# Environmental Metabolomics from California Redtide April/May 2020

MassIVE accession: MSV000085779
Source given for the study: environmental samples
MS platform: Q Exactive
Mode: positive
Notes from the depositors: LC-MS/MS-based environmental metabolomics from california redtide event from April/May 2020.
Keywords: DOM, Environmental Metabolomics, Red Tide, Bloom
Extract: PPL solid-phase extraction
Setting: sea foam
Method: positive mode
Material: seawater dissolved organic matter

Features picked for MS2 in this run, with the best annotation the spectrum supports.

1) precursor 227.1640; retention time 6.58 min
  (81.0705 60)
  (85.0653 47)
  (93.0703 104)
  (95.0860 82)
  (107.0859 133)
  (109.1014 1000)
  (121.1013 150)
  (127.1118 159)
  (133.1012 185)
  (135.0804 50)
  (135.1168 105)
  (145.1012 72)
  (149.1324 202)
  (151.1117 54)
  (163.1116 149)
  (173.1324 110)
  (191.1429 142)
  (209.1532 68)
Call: Likely formula C13H22O3 ([M+H]+, ion C13H23O3+).
Peak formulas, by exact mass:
81.0705 = C6H9+
85.0653 = C5H9O+
93.0703 = C7H9+
95.0860 = C7H11+
107.0859 = C8H11+
109.1014 = C8H13+
127.1118 = C8H15O+
135.1168 = C10H15+ (C3H8O3 lost)
149.1324 = C11H17+ (C2H6O3 lost)
151.1117 = C10H15O+ (C3H8O2 lost)
163.1116 = C11H15O+ (C2H8O2 lost)
173.1324 = C13H17+ (3 H2O lost)
191.1429 = C13H19O+ (2 H2O lost)
209.1532 = C13H21O2+ (H2O lost)

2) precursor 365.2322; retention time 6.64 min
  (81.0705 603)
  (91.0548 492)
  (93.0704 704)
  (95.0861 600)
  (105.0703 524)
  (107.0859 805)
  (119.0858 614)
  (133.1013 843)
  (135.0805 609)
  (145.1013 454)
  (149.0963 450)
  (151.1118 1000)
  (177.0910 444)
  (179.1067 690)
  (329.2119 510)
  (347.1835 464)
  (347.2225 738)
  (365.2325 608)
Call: Ion formula C21H33O5+; adduct and structure open.
Peak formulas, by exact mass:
81.0705 = C6H9+
91.0548 = C7H7+
93.0704 = C7H9+
95.0861 = C7H11+
105.0703 = C8H9+
107.0859 = C8H11+
119.0858 = C9H11+
135.0805 = C9H11O+
149.0963 = C10H13O+
151.1118 = C10H15O+
177.0910 = C11H13O2+
179.1067 = C11H15O2+
329.2119 = C21H29O3+ (2 H2O lost)
347.2225 = C21H31O4+ (H2O lost)
365.2325 = C21H33O5+ precursor

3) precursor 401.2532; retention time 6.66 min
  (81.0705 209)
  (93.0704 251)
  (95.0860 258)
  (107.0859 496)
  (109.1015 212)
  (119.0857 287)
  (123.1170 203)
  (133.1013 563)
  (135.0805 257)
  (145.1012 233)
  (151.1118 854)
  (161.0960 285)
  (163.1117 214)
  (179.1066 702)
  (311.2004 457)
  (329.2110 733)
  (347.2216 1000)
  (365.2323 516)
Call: Likely formula C21H36O7 ([M+H]+, ion C21H37O7+).
Peak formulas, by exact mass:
81.0705 = C6H9+
93.0704 = C7H9+
95.0860 = C7H11+
107.0859 = C8H11+
109.1015 = C8H13+
119.0857 = C9H11+
123.1170 = C9H15+
135.0805 = C9H11O+
151.1118 = C10H15O+
161.0960 = C11H13O+
163.1117 = C11H15O+
179.1066 = C11H15O2+
311.2004 = C21H27O2+ (H10O5 lost)
329.2110 = C21H29O3+ (H8O4 lost)
347.2216 = C21H31O4+ (3 H2O lost)
365.2323 = C21H33O5+ (2 H2O lost)
